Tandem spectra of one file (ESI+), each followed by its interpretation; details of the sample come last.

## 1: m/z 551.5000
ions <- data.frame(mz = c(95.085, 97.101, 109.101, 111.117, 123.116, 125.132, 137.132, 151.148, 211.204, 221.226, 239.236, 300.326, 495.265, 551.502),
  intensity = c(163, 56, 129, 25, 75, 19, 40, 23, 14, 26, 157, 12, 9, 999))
The ion is C35H67O4+. Retention time: 72.5 min.
Peak assignments: m/z 95.085 C7H11+; m/z 97.101 C7H13+; m/z 109.101 C8H13+; m/z 111.117 C8H15+; m/z 123.116 C9H15+; m/z 125.132 C9H17+; m/z 137.132 C10H17+; m/z 151.148 C11H19+; m/z 211.204 C14H27O+; m/z 221.226 C16H29+; m/z 239.236 C16H31O+; m/z 551.502 precursor

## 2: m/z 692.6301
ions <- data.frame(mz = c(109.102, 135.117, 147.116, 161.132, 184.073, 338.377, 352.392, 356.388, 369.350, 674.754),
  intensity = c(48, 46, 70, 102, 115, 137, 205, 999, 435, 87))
The ion is C47H82NO2+. Retention time: 72.7 min.
Peak assignments: m/z 109.102 C8H13+; m/z 135.117 C10H15+; m/z 147.116 C11H15+; m/z 161.132 C12H17+; m/z 338.377 C23H48N+; m/z 352.392 C24H50N+; m/z 356.388 C23H50NO+; m/z 369.350 C27H45+

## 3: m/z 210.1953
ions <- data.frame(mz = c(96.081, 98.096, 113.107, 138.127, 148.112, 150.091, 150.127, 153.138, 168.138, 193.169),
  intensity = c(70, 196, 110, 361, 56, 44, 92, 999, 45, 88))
C12H24N3+; most likely C12H23N3 as [M+H]+. No structure assigned. Retention time: 72.8 min.
Peak assignments: m/z 96.081 C6H10N+; m/z 98.096 C6H12N+; m/z 113.107 C6H13N2+ (C6H11N lost); m/z 138.127 C9H16N+ (C3H8N2 lost); m/z 150.127 C10H16N+ (C2H8N2 lost); m/z 153.138 C9H17N2+ (C3H7N lost); m/z 193.169 C12H21N2+ (NH3 lost)

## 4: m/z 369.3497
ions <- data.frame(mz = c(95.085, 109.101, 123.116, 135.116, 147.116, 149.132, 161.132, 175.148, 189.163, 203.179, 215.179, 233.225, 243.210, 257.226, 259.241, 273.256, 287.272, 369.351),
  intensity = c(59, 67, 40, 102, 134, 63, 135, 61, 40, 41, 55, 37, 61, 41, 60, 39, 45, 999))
The ion is C27H45+. Class: Steroids and steroid derivatives. Retention time: 72.9 min.
Peak assignments: m/z 95.085 C7H11+; m/z 109.101 C8H13+; m/z 123.116 C9H15+; m/z 135.116 C10H15+; m/z 147.116 C11H15+; m/z 149.132 C11H17+; m/z 161.132 C12H17+; m/z 175.148 C13H19+; m/z 189.163 C14H21+; m/z 203.179 C15H23+; m/z 215.179 C16H23+; m/z 233.225 C17H29+; m/z 243.210 C18H27+; m/z 257.226 C19H29+; m/z 259.241 C19H31+; m/z 273.256 C20H33+ (C7H12 lost); m/z 287.272 C21H35+ (C6H10 lost); m/z 369.351 precursor

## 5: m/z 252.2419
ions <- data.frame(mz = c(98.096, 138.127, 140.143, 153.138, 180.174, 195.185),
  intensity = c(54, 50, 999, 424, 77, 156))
C15H30N3+; most likely C15H29N3 as [M+H]+. No structure assigned. Retention time: 73.0 min.
Peak assignments: m/z 98.096 C6H12N+; m/z 138.127 C9H16N+; m/z 140.143 C9H18N+; m/z 153.138 C9H17N2+ (C6H13N lost); m/z 180.174 C12H22N+ (C3H8N2 lost); m/z 195.185 C12H23N2+ (C3H7N lost)

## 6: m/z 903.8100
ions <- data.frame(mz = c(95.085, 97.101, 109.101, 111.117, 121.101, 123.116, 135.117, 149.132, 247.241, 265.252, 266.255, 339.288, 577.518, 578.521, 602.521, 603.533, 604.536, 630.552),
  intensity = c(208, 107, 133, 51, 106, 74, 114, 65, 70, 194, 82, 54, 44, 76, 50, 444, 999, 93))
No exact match. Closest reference: TG 54:3 ([M+NH4]+ 902.8171), shifted by +0.9952 (+N -CH). Likely C56H103NO6, observed as [M+NH4]+. The link is tentative. Retention time: 73.1 min.
Peak assignments: m/z 95.085 C7H11+; m/z 97.101 C7H13+; m/z 109.101 C8H13+; m/z 111.117 C8H15+; m/z 121.101 C9H13+; m/z 123.116 C9H15+; m/z 135.117 C10H15+; m/z 149.132 C11H17+; m/z 247.241 C18H31+; m/z 265.252 C18H33O+; m/z 339.288 C21H39O3+; m/z 577.518 C37H69O4+; m/z 603.533 C39H71O4+

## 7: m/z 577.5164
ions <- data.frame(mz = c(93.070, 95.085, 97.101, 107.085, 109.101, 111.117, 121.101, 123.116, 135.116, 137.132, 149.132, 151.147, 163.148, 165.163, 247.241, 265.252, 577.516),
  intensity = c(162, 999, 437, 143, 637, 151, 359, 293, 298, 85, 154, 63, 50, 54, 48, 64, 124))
The ion is C37H69O4+. Class: Glycerolipids. Retention time: 73.3 min.
Peak assignments: m/z 93.070 C7H9+; m/z 95.085 C7H11+; m/z 97.101 C7H13+; m/z 107.085 C8H11+; m/z 109.101 C8H13+; m/z 111.117 C8H15+; m/z 121.101 C9H13+; m/z 123.116 C9H15+; m/z 135.116 C10H15+; m/z 137.132 C10H17+; m/z 149.132 C11H17+; m/z 151.147 C11H19+; m/z 163.148 C12H19+; m/z 165.163 C12H21+; m/z 247.241 C18H31+; m/z 265.252 C18H33O+; m/z 577.516 precursor

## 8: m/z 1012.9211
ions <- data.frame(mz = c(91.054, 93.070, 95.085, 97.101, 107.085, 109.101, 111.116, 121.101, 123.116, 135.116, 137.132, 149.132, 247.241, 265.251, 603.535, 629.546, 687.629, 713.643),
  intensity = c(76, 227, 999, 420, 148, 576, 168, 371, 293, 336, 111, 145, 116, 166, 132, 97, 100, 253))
Level 3: TG 62:4 | C65H118O6 | [M+NH4]+. Retention time: 73.4 min.
Peak assignments: m/z 91.054 C7H7+; m/z 93.070 C7H9+; m/z 95.085 C7H11+; m/z 97.101 C7H13+; m/z 107.085 C8H11+; m/z 109.101 C8H13+; m/z 111.116 C8H15+; m/z 121.101 C9H13+; m/z 123.116 C9H15+; m/z 135.116 C10H15+; m/z 137.132 C10H17+; m/z 149.132 C11H17+; m/z 247.241 C18H31+; m/z 265.251 C18H33O+; m/z 603.535 C39H71O4+; m/z 629.546 C41H73O4+; m/z 687.629 C45H83O4+; m/z 713.643 C47H85O4+

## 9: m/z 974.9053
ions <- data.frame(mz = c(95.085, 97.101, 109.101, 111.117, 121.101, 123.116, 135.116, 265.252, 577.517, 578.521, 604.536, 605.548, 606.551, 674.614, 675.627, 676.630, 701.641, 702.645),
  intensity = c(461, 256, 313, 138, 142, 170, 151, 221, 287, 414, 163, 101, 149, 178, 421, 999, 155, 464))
[M+NH4]+ of TG 59:2, C62H116O6 (rule-based lipid annotation). Retention time: 73.7 min.
Peak assignments: m/z 95.085 C7H11+; m/z 97.101 C7H13+; m/z 109.101 C8H13+; m/z 111.117 C8H15+; m/z 121.101 C9H13+; m/z 123.116 C9H15+; m/z 135.116 C10H15+; m/z 265.252 C18H33O+; m/z 577.517 C37H69O4+; m/z 605.548 C39H73O4+; m/z 675.627 C44H83O4+; m/z 701.641 C46H85O4+

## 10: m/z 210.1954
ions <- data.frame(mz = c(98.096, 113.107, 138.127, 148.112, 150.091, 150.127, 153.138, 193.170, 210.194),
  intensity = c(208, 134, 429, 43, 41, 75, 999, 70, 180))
C12H24N3+; most likely C12H23N3 as [M+H]+. No structure assigned. Retention time: 73.8 min.
Peak assignments: m/z 98.096 C6H12N+; m/z 113.107 C6H13N2+ (C6H11N lost); m/z 138.127 C9H16N+ (C3H8N2 lost); m/z 150.127 C10H16N+ (C2H8N2 lost); m/z 153.138 C9H17N2+ (C3H7N lost); m/z 193.170 C12H21N2+ (NH3 lost); m/z 210.194 precursor

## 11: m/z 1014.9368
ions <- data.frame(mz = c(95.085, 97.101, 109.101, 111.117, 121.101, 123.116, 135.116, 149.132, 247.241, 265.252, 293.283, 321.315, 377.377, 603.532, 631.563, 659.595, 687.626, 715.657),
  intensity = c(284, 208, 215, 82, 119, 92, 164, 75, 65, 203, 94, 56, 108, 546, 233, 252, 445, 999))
Level 3: TG 62:3 | C65H120O6 | [M+NH4]+. Retention time: 73.8 min.
Peak assignments: m/z 95.085 C7H11+; m/z 97.101 C7H13+; m/z 109.101 C8H13+; m/z 111.117 C8H15+; m/z 121.101 C9H13+; m/z 123.116 C9H15+; m/z 135.116 C10H15+; m/z 149.132 C11H17+; m/z 247.241 C18H31+; m/z 265.252 C18H33O+; m/z 293.283 C20H37O+; m/z 321.315 C22H41O+; m/z 377.377 C26H49O+; m/z 603.532 C39H71O4+; m/z 631.563 C41H75O4+; m/z 659.595 C43H79O4+; m/z 687.626 C45H83O4+; m/z 715.657 C47H87O4+

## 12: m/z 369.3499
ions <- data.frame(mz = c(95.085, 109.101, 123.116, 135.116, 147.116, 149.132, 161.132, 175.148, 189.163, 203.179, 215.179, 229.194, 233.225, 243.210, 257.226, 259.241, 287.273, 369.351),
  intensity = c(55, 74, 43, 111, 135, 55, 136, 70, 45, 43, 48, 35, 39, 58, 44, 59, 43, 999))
The ion is C27H45+. Class: Steroids and steroid derivatives. Retention time: 73.9 min.
Peak assignments: m/z 95.085 C7H11+; m/z 109.101 C8H13+; m/z 123.116 C9H15+; m/z 135.116 C10H15+; m/z 147.116 C11H15+; m/z 149.132 C11H17+; m/z 161.132 C12H17+; m/z 175.148 C13H19+; m/z 189.163 C14H21+; m/z 203.179 C15H23+; m/z 215.179 C16H23+; m/z 229.194 C17H25+; m/z 233.225 C17H29+; m/z 243.210 C18H27+; m/z 257.226 C19H29+; m/z 259.241 C19H31+; m/z 287.273 C21H35+ (C6H10 lost); m/z 369.351 precursor

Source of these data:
Source: Homo sapiens
Acquired on: LTQ Orbitrap Velos
Preparation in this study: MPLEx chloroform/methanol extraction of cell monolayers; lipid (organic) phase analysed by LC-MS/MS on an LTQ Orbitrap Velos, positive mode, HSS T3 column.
This injection: method: lipidomics LC-MS/MS positive mode, HSS T3 column, LTQ Orbitrap Velos; time: 24 h; treatment: icMERS-CoV infection; material: primary human airway epithelial cells
Data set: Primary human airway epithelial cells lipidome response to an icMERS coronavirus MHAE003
